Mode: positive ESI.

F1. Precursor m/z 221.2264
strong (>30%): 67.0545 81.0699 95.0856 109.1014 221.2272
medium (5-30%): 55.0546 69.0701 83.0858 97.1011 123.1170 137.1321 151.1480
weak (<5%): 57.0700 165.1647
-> Composition C16H29+; not identified further. Retention 16.2 min. CE 32.

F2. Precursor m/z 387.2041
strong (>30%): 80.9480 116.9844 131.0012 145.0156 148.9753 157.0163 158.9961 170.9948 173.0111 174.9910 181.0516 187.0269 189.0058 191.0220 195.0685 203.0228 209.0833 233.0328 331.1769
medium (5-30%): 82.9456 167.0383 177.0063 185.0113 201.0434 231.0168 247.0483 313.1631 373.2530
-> No confident match or formula. Retention 16.2 min. CE 32.

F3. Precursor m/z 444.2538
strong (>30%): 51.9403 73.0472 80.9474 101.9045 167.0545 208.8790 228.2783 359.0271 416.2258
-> No confident match or formula. Retention 16.2 min. CE 32.

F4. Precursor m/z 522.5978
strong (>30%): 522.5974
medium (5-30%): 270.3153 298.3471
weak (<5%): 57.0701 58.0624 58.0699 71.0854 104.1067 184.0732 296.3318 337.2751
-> Fragment formulas: 298.3471 C20H44N+, 270.3153 C18H40N+. Composition C36H76N+; not identified further. Likely class: Organonitrogen compounds. Retention 16.3 min. CE 32.

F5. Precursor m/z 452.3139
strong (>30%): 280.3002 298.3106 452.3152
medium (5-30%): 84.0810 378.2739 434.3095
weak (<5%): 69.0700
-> [M+H]+ of C22H46NO6P. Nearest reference: LPE O-17:1; the fit is partial. Double-bond position and branching are not determined. Retention 16.3 min. CE 32.

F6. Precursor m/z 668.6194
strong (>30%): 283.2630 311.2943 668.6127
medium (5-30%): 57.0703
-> Best ion formula, uncertain: C41H82NO5+. Retention 16.4 min. CE 32.

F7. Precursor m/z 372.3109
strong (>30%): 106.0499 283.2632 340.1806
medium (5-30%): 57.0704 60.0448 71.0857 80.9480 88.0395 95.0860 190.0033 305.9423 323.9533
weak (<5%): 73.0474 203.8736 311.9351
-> Assigned ions: 283.2632 C18H35O2+, 106.0499 C3H8NO3+, 60.0448 C2H6NO+. Composition C21H42NO4+; not identified further. Retention 16.4 min. CE 32.

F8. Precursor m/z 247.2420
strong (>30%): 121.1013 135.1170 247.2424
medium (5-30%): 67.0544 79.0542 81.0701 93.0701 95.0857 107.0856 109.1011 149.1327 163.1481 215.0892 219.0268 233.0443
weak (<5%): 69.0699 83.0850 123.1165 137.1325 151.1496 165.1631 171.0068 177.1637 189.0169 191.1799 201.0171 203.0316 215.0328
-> Composition C18H31+; not identified further. Retention 16.4 min. CE 32.

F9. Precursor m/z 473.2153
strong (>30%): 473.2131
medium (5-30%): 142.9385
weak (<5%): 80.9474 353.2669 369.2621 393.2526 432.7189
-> No annotation. Retention 16.4 min. CE 32.

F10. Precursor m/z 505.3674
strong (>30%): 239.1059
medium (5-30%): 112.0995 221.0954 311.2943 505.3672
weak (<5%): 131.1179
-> Ion C26H53N2O5S+, likely [M+H]+ of C26H52N2O5S; structure open. Retention 16.4 min. CE 32.
Ranked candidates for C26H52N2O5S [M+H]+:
  CCCCCCCCCCCCCCCCCC(=O)OCCN1CCN(CCS(=O)(=O)O)CC1 (in silico), p=0.21
  other, p=0.79

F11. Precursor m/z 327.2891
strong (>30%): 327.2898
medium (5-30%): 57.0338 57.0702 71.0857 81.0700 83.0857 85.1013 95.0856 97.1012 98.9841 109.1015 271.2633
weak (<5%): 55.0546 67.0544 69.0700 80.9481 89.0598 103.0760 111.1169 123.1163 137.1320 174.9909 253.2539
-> Composition C20H39O3+; not identified further. Likely class: Glycerolipids. Retention 16.4 min. CE 32.

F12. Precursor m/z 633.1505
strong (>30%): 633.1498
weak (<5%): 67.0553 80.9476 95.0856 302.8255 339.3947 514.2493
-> Unknown. Retention 16.4 min. CE 32.

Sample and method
Sample origin: Homo sapiens
Instrument: Thermo Q Exactive HF-X Orbitrap
Material: seminal plasma
Birth outcome: Not-live birth
Clinical group: low semen quality
This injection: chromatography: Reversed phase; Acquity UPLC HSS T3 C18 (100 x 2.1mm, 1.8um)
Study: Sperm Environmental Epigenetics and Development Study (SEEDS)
